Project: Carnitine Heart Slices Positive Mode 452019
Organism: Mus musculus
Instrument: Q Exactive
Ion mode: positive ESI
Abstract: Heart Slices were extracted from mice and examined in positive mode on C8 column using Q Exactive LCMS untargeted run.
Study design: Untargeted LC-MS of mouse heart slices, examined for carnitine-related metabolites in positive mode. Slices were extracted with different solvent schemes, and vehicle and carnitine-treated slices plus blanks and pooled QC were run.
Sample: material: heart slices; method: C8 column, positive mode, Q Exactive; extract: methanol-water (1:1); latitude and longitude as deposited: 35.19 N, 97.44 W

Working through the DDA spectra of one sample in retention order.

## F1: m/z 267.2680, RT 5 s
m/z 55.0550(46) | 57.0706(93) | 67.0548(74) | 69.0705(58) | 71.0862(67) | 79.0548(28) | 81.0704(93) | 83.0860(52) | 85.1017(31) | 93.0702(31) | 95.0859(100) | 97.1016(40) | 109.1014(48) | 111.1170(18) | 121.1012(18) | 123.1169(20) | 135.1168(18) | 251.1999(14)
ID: The ion is C18H35O+.
Annotated peaks: m/z 55.0550 C4H7+ | m/z 57.0706 C4H9+ | m/z 67.0548 C5H7+ | m/z 69.0705 C5H9+ | m/z 71.0862 C5H11+ | m/z 79.0548 C6H7+ | m/z 81.0704 C6H9+ | m/z 83.0860 C6H11+ | m/z 85.1017 C6H13+ | m/z 93.0702 C7H9+ | m/z 95.0859 C7H11+ | m/z 97.1016 C7H13+ | m/z 109.1014 C8H13+ | m/z 111.1170 C8H15+ | m/z 121.1012 C9H13+ | m/z 123.1169 C9H15+ | m/z 135.1168 C10H15+

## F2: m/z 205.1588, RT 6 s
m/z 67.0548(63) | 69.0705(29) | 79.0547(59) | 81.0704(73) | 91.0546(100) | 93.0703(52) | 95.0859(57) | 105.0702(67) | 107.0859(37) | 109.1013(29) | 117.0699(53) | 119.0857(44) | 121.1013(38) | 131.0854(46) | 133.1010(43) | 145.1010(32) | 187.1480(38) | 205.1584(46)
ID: The ion is C14H21O+.
Annotated peaks: m/z 67.0548 C5H7+ | m/z 69.0705 C5H9+ | m/z 79.0547 C6H7+ | m/z 81.0704 C6H9+ | m/z 91.0546 C7H7+ | m/z 93.0703 C7H9+ | m/z 95.0859 C7H11+ | m/z 105.0702 C8H9+ | m/z 107.0859 C8H11+ | m/z 109.1013 C8H13+ | m/z 117.0699 C9H9+ | m/z 119.0857 C9H11+ | m/z 121.1013 C9H13+ | m/z 131.0854 C10H11+ | m/z 133.1010 C10H13+ | m/z 145.1010 C11H13+ | m/z 187.1480 C14H19+ | m/z 205.1584 C14H21O+ precursor

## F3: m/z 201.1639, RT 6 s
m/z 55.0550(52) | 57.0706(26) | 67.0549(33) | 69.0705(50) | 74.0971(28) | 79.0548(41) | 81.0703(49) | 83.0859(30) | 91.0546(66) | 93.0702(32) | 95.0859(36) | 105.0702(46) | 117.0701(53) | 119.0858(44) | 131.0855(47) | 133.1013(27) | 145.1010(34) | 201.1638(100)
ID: The ion is C15H21+.
Annotated peaks: m/z 55.0550 C4H7+ | m/z 57.0706 C4H9+ | m/z 67.0549 C5H7+ | m/z 69.0705 C5H9+ | m/z 79.0548 C6H7+ | m/z 81.0703 C6H9+ | m/z 83.0859 C6H11+ | m/z 91.0546 C7H7+ | m/z 93.0702 C7H9+ | m/z 95.0859 C7H11+ | m/z 105.0702 C8H9+ | m/z 117.0701 C9H9+ | m/z 119.0858 C9H11+ | m/z 131.0855 C10H11+ | m/z 133.1013 C10H13+ | m/z 145.1010 C11H13+ | m/z 201.1638 C15H21+ precursor

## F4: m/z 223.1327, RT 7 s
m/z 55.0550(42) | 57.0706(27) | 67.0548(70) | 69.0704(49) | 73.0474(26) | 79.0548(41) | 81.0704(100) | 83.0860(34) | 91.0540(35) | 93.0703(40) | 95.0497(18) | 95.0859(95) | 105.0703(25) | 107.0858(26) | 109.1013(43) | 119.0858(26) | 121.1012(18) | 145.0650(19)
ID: Tentative composition C13H19O3+.
Annotated peaks: m/z 55.0550 C4H7+ | m/z 57.0706 C4H9+ | m/z 67.0548 C5H7+ | m/z 69.0704 C5H9+ | m/z 79.0548 C6H7+ | m/z 81.0704 C6H9+ | m/z 83.0860 C6H11+ | m/z 91.0540 C7H7+ | m/z 93.0703 C7H9+ | m/z 95.0497 C6H7O+ | m/z 95.0859 C7H11+ | m/z 105.0703 C8H9+ | m/z 107.0858 C8H11+ | m/z 109.1013 C8H13+ | m/z 119.0858 C9H11+ | m/z 121.1012 C9H13+ | m/z 145.0650 C10H9O+

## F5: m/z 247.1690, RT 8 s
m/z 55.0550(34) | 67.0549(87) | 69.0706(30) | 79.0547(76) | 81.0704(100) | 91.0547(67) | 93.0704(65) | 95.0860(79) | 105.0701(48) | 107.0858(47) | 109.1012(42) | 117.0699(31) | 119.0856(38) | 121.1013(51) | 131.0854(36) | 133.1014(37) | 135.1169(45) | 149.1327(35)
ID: The ion is C16H23O2+.
Annotated peaks: m/z 55.0550 C4H7+ | m/z 67.0549 C5H7+ | m/z 69.0706 C5H9+ | m/z 79.0547 C6H7+ | m/z 81.0704 C6H9+ | m/z 91.0547 C7H7+ | m/z 93.0704 C7H9+ | m/z 95.0860 C7H11+ | m/z 105.0701 C8H9+ | m/z 107.0858 C8H11+ | m/z 109.1012 C8H13+ | m/z 117.0699 C9H9+ | m/z 119.0856 C9H11+ | m/z 121.1013 C9H13+ | m/z 131.0854 C10H11+ | m/z 133.1014 C10H13+ | m/z 135.1169 C10H15+ | m/z 149.1327 C11H17+

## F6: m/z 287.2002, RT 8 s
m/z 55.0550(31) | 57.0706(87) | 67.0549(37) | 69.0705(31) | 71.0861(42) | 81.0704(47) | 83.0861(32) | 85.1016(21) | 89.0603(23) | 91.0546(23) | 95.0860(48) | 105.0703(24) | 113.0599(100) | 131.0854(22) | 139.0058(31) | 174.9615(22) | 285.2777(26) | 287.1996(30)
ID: The ion is C19H27O2+.
Annotated peaks: m/z 55.0550 C4H7+ | m/z 57.0706 C4H9+ | m/z 67.0549 C5H7+ | m/z 69.0705 C5H9+ | m/z 71.0861 C5H11+ | m/z 81.0704 C6H9+ | m/z 83.0861 C6H11+ | m/z 85.1016 C6H13+ | m/z 91.0546 C7H7+ | m/z 95.0860 C7H11+ | m/z 105.0703 C8H9+ | m/z 113.0599 C6H9O2+ | m/z 131.0854 C10H11+ | m/z 287.1996 C19H27O2+ precursor

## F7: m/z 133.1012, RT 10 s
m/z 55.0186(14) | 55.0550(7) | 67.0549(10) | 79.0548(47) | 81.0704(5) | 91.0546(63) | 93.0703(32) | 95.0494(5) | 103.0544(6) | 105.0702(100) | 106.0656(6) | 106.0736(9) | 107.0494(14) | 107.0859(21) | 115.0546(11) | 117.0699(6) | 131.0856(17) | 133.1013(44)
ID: The ion is C10H13+. Possibly formed in the source.
Annotated peaks: m/z 55.0550 C4H7+ | m/z 67.0549 C5H7+ | m/z 79.0548 C6H7+ | m/z 81.0704 C6H9+ | m/z 91.0546 C7H7+ | m/z 93.0703 C7H9+ | m/z 103.0544 C8H7+ | m/z 105.0702 C8H9+ | m/z 107.0859 C8H11+ | m/z 117.0699 C9H9+ | m/z 133.1013 C10H13+ precursor

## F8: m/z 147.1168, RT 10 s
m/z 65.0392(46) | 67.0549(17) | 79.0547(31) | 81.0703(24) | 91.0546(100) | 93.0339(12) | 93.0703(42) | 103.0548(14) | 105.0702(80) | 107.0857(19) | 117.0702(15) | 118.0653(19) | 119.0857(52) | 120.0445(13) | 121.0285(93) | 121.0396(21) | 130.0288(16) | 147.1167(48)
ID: The ion is C11H15+.
Annotated peaks: m/z 65.0392 C5H5+ | m/z 67.0549 C5H7+ | m/z 79.0547 C6H7+ | m/z 81.0703 C6H9+ | m/z 91.0546 C7H7+ | m/z 93.0703 C7H9+ | m/z 103.0548 C8H7+ | m/z 105.0702 C8H9+ | m/z 107.0857 C8H11+ | m/z 117.0702 C9H9+ | m/z 119.0857 C9H11+ | m/z 147.1167 C11H15+ precursor

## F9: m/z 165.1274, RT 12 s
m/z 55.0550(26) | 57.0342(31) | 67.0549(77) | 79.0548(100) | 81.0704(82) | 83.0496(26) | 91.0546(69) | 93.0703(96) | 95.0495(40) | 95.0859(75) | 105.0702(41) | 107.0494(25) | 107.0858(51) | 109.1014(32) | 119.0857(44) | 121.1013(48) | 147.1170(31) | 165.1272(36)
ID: The ion is C11H17O+.
Annotated peaks: m/z 55.0550 C4H7+ | m/z 57.0342 C3H5O+ | m/z 67.0549 C5H7+ | m/z 79.0548 C6H7+ | m/z 81.0704 C6H9+ | m/z 83.0496 C5H7O+ | m/z 91.0546 C7H7+ | m/z 93.0703 C7H9+ | m/z 95.0495 C6H7O+ | m/z 95.0859 C7H11+ | m/z 105.0702 C8H9+ | m/z 107.0494 C7H7O+ | m/z 107.0858 C8H11+ | m/z 109.1014 C8H13+ | m/z 119.0857 C9H11+ | m/z 121.1013 C9H13+ | m/z 147.1170 C11H15+ | m/z 165.1272 C11H17O+ precursor

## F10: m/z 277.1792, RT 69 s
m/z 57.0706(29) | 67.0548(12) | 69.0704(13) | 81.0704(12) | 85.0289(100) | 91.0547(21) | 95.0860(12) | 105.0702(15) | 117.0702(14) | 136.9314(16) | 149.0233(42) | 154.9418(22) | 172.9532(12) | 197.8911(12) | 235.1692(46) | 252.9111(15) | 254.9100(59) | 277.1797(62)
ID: The ion is C17H25O3+.
Annotated peaks: m/z 57.0706 C4H9+ | m/z 67.0548 C5H7+ | m/z 69.0704 C5H9+ | m/z 81.0704 C6H9+ | m/z 85.0289 C4H5O2+ | m/z 91.0547 C7H7+ | m/z 95.0860 C7H11+ | m/z 105.0702 C8H9+ | m/z 117.0702 C9H9+ | m/z 149.0233 C8H5O3+ | m/z 235.1692 C15H23O2+ | m/z 277.1797 C17H25O3+ precursor

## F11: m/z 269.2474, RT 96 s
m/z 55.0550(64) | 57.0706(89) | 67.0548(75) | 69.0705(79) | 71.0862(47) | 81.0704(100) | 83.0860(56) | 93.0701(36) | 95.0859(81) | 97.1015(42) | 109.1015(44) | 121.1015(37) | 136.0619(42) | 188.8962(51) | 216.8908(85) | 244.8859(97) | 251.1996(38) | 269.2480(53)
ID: The ion is C17H33O2+.
Annotated peaks: m/z 55.0550 C4H7+ | m/z 57.0706 C4H9+ | m/z 67.0548 C5H7+ | m/z 69.0705 C5H9+ | m/z 71.0862 C5H11+ | m/z 81.0704 C6H9+ | m/z 83.0860 C6H11+ | m/z 93.0701 C7H9+ | m/z 95.0859 C7H11+ | m/z 97.1015 C7H13+ | m/z 109.1015 C8H13+ | m/z 121.1015 C9H13+ | m/z 269.2480 C17H33O2+ precursor

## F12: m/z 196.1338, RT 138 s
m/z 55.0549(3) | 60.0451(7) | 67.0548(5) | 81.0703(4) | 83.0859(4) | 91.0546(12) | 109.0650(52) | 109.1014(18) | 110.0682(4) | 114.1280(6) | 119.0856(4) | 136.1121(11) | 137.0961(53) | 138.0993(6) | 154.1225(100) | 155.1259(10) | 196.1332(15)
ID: The ion is C11H18NO2+.
Annotated peaks: m/z 60.0451 C2H6NO+ | m/z 67.0548 C5H7+ | m/z 91.0546 C7H7+ | m/z 109.0650 C7H9O+ | m/z 109.1014 C8H13+ | m/z 114.1280 C7H16N+ | m/z 136.1121 C9H14N+ | m/z 137.0961 C9H13O+ | m/z 154.1225 C9H16NO+ | m/z 196.1332 C11H18NO2+ precursor

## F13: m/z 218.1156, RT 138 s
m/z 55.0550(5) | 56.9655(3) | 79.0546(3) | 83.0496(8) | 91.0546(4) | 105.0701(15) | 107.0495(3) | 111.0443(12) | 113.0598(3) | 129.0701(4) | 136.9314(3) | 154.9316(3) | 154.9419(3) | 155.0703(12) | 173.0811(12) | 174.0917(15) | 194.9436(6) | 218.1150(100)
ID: The ion is C11H17NNaO2+. This ion alone may not settle the call.
Annotated peaks: m/z 55.0550 C4H7+ | m/z 79.0546 C6H7+ | m/z 83.0496 C5H7O+ | m/z 91.0546 C7H7+ | m/z 105.0701 C8H9+ | m/z 107.0495 C7H7O+ | m/z 111.0443 C6H7O2+ | m/z 113.0598 C6H9O2+ | m/z 129.0701 C10H9+ | m/z 173.0811 C9H12NNaO+• | m/z 218.1150 C11H17NNaO2+ precursor

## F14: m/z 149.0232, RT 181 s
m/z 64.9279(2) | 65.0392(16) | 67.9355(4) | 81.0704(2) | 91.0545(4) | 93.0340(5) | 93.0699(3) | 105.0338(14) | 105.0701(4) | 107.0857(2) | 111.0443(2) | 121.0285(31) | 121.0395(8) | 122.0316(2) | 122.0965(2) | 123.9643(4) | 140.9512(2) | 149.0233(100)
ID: The ion is C8H5O3+. Possibly formed in the source.
Annotated peaks: m/z 65.0392 C5H5+ | m/z 93.0340 C6H5O+ | m/z 105.0338 C7H5O+ | m/z 121.0285 C7H5O2+ | m/z 149.0233 C8H5O3+ precursor

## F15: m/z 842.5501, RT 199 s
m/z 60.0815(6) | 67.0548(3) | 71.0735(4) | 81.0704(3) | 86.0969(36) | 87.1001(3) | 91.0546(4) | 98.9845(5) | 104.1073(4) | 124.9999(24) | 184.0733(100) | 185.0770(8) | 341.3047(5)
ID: The ion is C43H82NNaO11P+. This ion alone may not settle the call.
Annotated peaks: m/z 60.0815 C3H10N+ | m/z 86.0969 C5H12N+ | m/z 341.3047 C21H41O3+

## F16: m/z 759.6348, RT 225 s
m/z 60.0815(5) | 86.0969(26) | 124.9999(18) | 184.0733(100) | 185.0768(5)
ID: Level 3: SM 38:1;O2 | C43H87N2O6P | [M+H]+. Sum composition; the individual chains are not resolved.
Annotated peaks: m/z 60.0815 C3H10N+ | m/z 86.0969 C5H12N+ | m/z 124.9999 C2H6O4P+ | m/z 184.0733 C5H15NO4P+

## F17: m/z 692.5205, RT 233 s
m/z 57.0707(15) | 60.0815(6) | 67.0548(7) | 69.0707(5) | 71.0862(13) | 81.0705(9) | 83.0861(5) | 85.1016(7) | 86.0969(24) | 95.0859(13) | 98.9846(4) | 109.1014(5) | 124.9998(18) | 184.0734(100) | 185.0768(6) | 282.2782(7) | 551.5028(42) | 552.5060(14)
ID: The ion is C37H75NO8P+. Class: Glycerophospholipids.
Annotated peaks: m/z 57.0707 C4H9+ | m/z 60.0815 C3H10N+ | m/z 67.0548 C5H7+ | m/z 69.0707 C5H9+ | m/z 71.0862 C5H11+ | m/z 81.0705 C6H9+ | m/z 83.0861 C6H11+ | m/z 85.1016 C6H13+ | m/z 86.0969 C5H12N+ | m/z 95.0859 C7H11+ | m/z 98.9846 H4O4P+ | m/z 109.1014 C8H13+ | m/z 124.9998 C2H6O4P+ | m/z 184.0734 C5H15NO4P+ | m/z 551.5028 C35H67O4+

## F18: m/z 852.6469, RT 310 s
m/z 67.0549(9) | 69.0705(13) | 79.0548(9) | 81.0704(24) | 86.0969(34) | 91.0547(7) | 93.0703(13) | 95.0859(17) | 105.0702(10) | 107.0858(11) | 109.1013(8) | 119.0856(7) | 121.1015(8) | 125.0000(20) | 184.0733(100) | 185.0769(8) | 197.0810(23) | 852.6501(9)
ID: Level 4: C49H91NO8P+.
Annotated peaks: m/z 67.0549 C5H7+ | m/z 69.0705 C5H9+ | m/z 79.0548 C6H7+ | m/z 81.0704 C6H9+ | m/z 86.0969 C5H12N+ | m/z 91.0547 C7H7+ | m/z 93.0703 C7H9+ | m/z 95.0859 C7H11+ | m/z 105.0702 C8H9+ | m/z 107.0858 C8H11+ | m/z 109.1013 C8H13+ | m/z 119.0856 C9H11+ | m/z 121.1015 C9H13+ | m/z 125.0000 C2H6O4P+ | m/z 184.0733 C5H15NO4P+ | m/z 197.0810 C10H13O4+ | m/z 852.6501 C49H91NO8P+ precursor

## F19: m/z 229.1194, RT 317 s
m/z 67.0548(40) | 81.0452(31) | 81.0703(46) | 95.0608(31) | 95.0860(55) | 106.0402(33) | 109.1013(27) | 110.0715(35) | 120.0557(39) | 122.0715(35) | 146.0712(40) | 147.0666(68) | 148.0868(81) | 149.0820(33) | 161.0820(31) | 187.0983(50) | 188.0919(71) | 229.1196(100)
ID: The ion is C13H18NaO2+. This ion alone may not settle the call.
Annotated peaks: m/z 67.0548 C5H7+ | m/z 81.0703 C6H9+ | m/z 95.0860 C7H11+ | m/z 109.1013 C8H13+ | m/z 229.1196 C13H18NaO2+ precursor

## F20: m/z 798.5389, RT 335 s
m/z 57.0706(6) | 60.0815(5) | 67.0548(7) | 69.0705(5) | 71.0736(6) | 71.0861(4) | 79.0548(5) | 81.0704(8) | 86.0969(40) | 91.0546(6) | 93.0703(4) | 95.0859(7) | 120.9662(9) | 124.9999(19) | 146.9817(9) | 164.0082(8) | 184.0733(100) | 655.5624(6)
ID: The ion is C45H78NNaO7P+. Class: Glycerophospholipids. This ion alone may not settle the call.
Annotated peaks: m/z 57.0706 C4H9+ | m/z 60.0815 C3H10N+ | m/z 67.0548 C5H7+ | m/z 69.0705 C5H9+ | m/z 71.0861 C5H11+ | m/z 79.0548 C6H7+ | m/z 81.0704 C6H9+ | m/z 86.0969 C5H12N+ | m/z 91.0546 C7H7+ | m/z 93.0703 C7H9+ | m/z 95.0859 C7H11+ | m/z 146.9817 C2H5NaO4P+ | m/z 164.0082 C2H8NNaO4P+
